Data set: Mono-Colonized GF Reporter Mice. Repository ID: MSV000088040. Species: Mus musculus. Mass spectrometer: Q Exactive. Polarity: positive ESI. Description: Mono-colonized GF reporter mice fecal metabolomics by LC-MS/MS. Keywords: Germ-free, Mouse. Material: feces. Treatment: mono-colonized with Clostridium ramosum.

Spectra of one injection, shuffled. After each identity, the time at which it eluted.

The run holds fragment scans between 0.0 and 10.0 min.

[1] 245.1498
- 70.0655	61 = C4H8N+
- 72.0811	271 = C4H10N+
- 84.0446	143 = C4H6NO+
- 84.0810	52 = C5H10N+
- 86.0966	215 = C5H12N+
- 118.0865	278 = C5H12NO2+
- 125.0714	47 = C6H9N2O+
- 130.0503	97 = C5H8NO3+
- 132.0659	238 = C5H10NO3+
- 143.1183	129 = C7H15N2O+
- 181.0975	1000 = C9H13N2O2+
- 182.1010	89
- 184.0973	91 = C9H14NO3+
[2] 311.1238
- 70.0655	980 = C4H8N+
- 71.0688	59
- 72.0811	66 = C4H10N+
- 84.0810	289 = C5H10N+
- 86.0965	324 = C5H12N+
- 88.0394	72 = C3H6NO2+
- 98.0602	225 = C5H8NO+
- 110.0716	61
- 116.0709	290 = C5H10NO2+
- 126.0552	194 = C6H8NO2+
- 130.0867	110 = C6H12NO2+
- 132.1022	229 = C6H14NO2+
- 136.0761	600 = C8H10NO+
- 137.0795	43
- 148.0607	71 = C5H10NO4+
- 150.0549	54 = C8H8NO2+
- 164.9304	42
- 167.1182	60 = C9H15N2O+
- 176.0659	105
- 190.0979	41
- 195.1135	126 = C10H15N2O2+
- 213.1237	1000 = C10H17N2O3+
- 214.1272	153
- 276.0899	90
- 295.1415	105
- 311.1220	211 = precursor
[3] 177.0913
- 55.9349	108
- 73.0287	69 = C3H5O2+
- 88.0216	195
- 91.0542	61 = C7H7+
- 91.8895	69
- 93.0700	176 = C7H9+
- 105.0701	87 = C8H9+
- 107.0856	198 = C8H11+
- 107.9505	66
- 119.0492	57 = C8H7O+
- 119.0860	90 = C9H11+
- 121.0650	130 = C8H9O+
- 121.1013	217
- 123.0807	78
- 128.9510	318
- 131.0860	218 = C10H11+
- 131.9747	113
- 133.1016	61 = C10H13+
- 137.0966	204
- 146.9617	186
- 149.0963	1000 = C10H13O+
- 150.0996	117
- 153.9564	79
- 155.9748	55
- 159.1171	73
- 161.0961	65
- 172.9525	80
- 177.0913	639 = precursor
[4] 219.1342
- 60.0449	407 = C2H6NO+
- 74.0604	53 = C3H8NO+
- 83.0493	90 = C5H7O+
- 85.0286	149 = C4H5O2+
- 86.0966	490 = C5H12N+
- 88.0394	99 = C3H6NO2+
- 95.0492	58 = C6H7O+
- 97.0650	84 = C6H9O+
- 103.0391	1000 = C4H7O3+
- 111.0445	119 = C6H7O2+
- 121.0651	480 = C8H9O+
- 123.0806	281
- 125.0600	56 = C7H9O2+
- 130.0653	53 = C9H8N+
- 132.1023	404 = C6H14NO2+
- 139.0758	59 = C8H11O2+
- 144.1023	57 = C7H14NO2+
- 156.0770	57
- 158.0602	56
- 167.0704	255
- 172.9526	102
- 173.1288	365 = C8H17N2O2+
- 175.0871	159
- 185.0813	174
- 201.1240	67 = C9H17N2O3+
- 202.0178	67
- 203.0920	192
- 219.1343	93 = precursor
[5] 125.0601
- 56.9653	58
- 69.0703	57 = C5H9+
- 79.0545	109 = C6H7+
- 83.0494	221 = C5H7O+
- 84.0446	44
- 84.9599	938
- 97.0650	1000 = C6H9O+
- 98.0683	82
- 102.9704	161
- 108.0446	119
- 120.9811	65
- 125.0601	200 = precursor
[6] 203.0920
- 55.0547	57 = C4H7+
- 79.0545	75 = C6H7+
- 81.0701	98 = C6H9+
- 83.0493	588 = C5H7O+
- 84.0527	56
- 85.0650	42 = C5H9O+
- 86.0965	112
- 97.0649	360 = C6H9O+
- 99.0442	72 = C5H7O2+
- 101.0600	43 = C5H9O2+
- 107.0494	46 = C7H7O+
- 109.0651	68 = C7H9O+
- 111.0807	49 = C7H11O+
- 115.0756	63 = C6H11O2+
- 121.0650	130 = C8H9O+
- 125.0600	320 = C7H9O2+
- 126.0553	65
- 127.0393	1000 = C6H7O3+
- 128.0427	69
- 132.1022	56
- 138.0554	61
- 139.0759	102 = C8H11O2+
- 143.0707	63 = C7H11O3+
- 145.0499	149 = C6H9O4+
- 158.0816	42
- 167.0706	241 = C9H11O3+
- 169.0861	46
- 185.0815	76 = C9H13O4+
[7] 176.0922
- 55.9349	111
- 60.0561	175
- 70.0655	190
- 71.0495	526 = C4H7O+
- 87.0442	54 = C4H7O2+
- 88.0217	65
- 88.9685	86
- 97.0649	351 = C6H9O+
- 99.0442	1000 = C5H7O2+
- 106.9921	162
- 107.9506	82
- 113.0599	143 = C6H9O2+
- 114.9717	64
- 115.0756	363 = C6H11O2+
- 116.0709	150
- 125.0028	251
- 125.9612	62
- 128.9510	470
- 130.0979	51
- 131.9746	98
- 135.9459	156
- 141.0549	66 = C7H9O3+
- 146.9616	174
- 153.9561	102
- 158.0032	56
- 158.0926	52
- 159.0655	62 = C7H11O4+
- 172.9526	220
[8] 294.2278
- 59.0496	467 = C3H7O+
- 71.0494	109 = C4H7O+
- 73.0650	687 = C4H9O+
- 80.9480	99
- 81.0700	185 = C6H9+
- 84.0446	129
- 84.0809	93
- 86.0965	82
- 90.9765	97
- 91.8893	117
- 95.0856	377 = C7H11+
- 97.0649	234 = C6H9O+
- 99.0804	108 = C6H11O+
- 101.0599	1000 = C5H9O2+
- 109.0650	68 = C7H9O+
- 113.0598	130 = C6H9O2+
- 113.0963	424 = C7H13O+
- 115.0756	448 = C6H11O2+
- 120.0810	647
- 123.0807	404
- 137.0965	240 = C9H13O+
- 141.0913	197 = C8H13O2+
- 147.0445	212
- 147.9156	64
- 155.1068	112 = C9H15O2+
- 166.0862	322
- 167.0813	67
- 278.1145	99
[9] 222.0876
- 73.0287	47 = C3H5O2+
- 89.0598	50 = C4H9O2+
- 97.0650	91 = C6H9O+
- 113.9640	62
- 120.0810	887 = C8H10N+
- 125.0211	52
- 134.0604	1000 = C8H8NO+
- 135.0637	93
- 137.9644	59
- 141.9590	98
- 155.9749	157
- 156.9828	91
- 159.9694	44
- 165.0547	67 = C9H9O3+
- 166.0866	521 = C9H12NO2+
- 177.1024	183
- 177.9565	76
- 200.9730	131
- 204.0770	342 = C10H10N3O2+
- 222.0874	898 = precursor
[10] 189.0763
- 55.0548	331 = C4H7+
- 59.0497	131 = C3H7O+
- 79.0545	91 = C6H7+
- 81.0701	77 = C6H9+
- 83.0494	167 = C5H7O+
- 83.0856	44 = C6H11+
- 85.0286	51 = C4H5O2+
- 85.0650	59 = C5H9O+
- 97.0649	194 = C6H9O+
- 101.0598	152 = C5H9O2+
- 103.0391	265 = C4H7O3+
- 107.0494	102 = C7H7O+
- 109.0651	104 = C7H9O+
- 111.0442	667 = C6H7O2+
- 111.0806	105 = C7H11O+
- 112.0477	48
- 113.0598	46 = C6H9O2+
- 125.0600	1000 = C7H9O2+
- 125.0965	49
- 126.0632	85
- 127.0759	67 = C7H11O2+
- 129.0549	59 = C6H9O3+
- 130.0583	81
- 135.0444	221 = C8H7O2+
- 143.0705	137 = C7H11O3+
- 153.0549	214 = C8H9O3+
- 153.0915	46
- 171.0653	114 = C8H11O4+

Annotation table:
1 (245.1498): Likely formula C11H20N2O4 ([M+H]+, ion C11H21N2O4+). Class: Carboxylic acids and derivatives. Estimated probability 0.97. Observed at 0.5 min.
Ranked candidates for C11H20N2O4 [M+H]+: CC(C)CC(N)C(=O)N1CC(O)CC1C(=O)O 0.08; isoleucyl-hydroxyproline, CCC(C)C(N)C(=O)N1CC(O)CC1C(=O)O 0.03; none of these 0.89
2 (311.1238): Likely formula C14H18N2O6 ([M+H]+, ion C14H19N2O6+). Class: Carboxylic acids and derivatives. Estimated probability 0.97. Observed at 0.4 min.
Ranked candidates for C14H18N2O6 [M+H]+: tyrosylglutamic acid, NC(Cc1ccc(O)cc1)C(=O)NC(CCC(=O)O)C(=O)O 0.49; none of these 0.51
3 (177.0913): The ion is C11H13O2+. Observed at 2.3 min.
4 (219.1342): Likely formula C9H18N2O4 ([M+H]+, ion C9H19N2O4+). Class: Carboxylic acids and derivatives. Observed at 0.5 min.
5 (125.0601): The ion is C7H9O2+. Estimated probability 0.94. Observed at 0.5 min.
6 (203.0920): Level 4: C9H15O5+. Observed at 0.6 min.
7 (176.0922): Likely formula C7H10O4 ([M+NH4]+, ion C7H14NO4+). Estimated probability 0.98. Observed at 0.6 min.
8 (294.2278): The ion is C14H32NO5+. Estimated probability 0.96. Observed at 1.8 min.
9 (222.0876): Ion formula probably C10H12N3O3+. Observed at 0.9 min.
10 (189.0763): The ion is C8H13O5+. Estimated probability 0.96. Observed at 0.9 min.
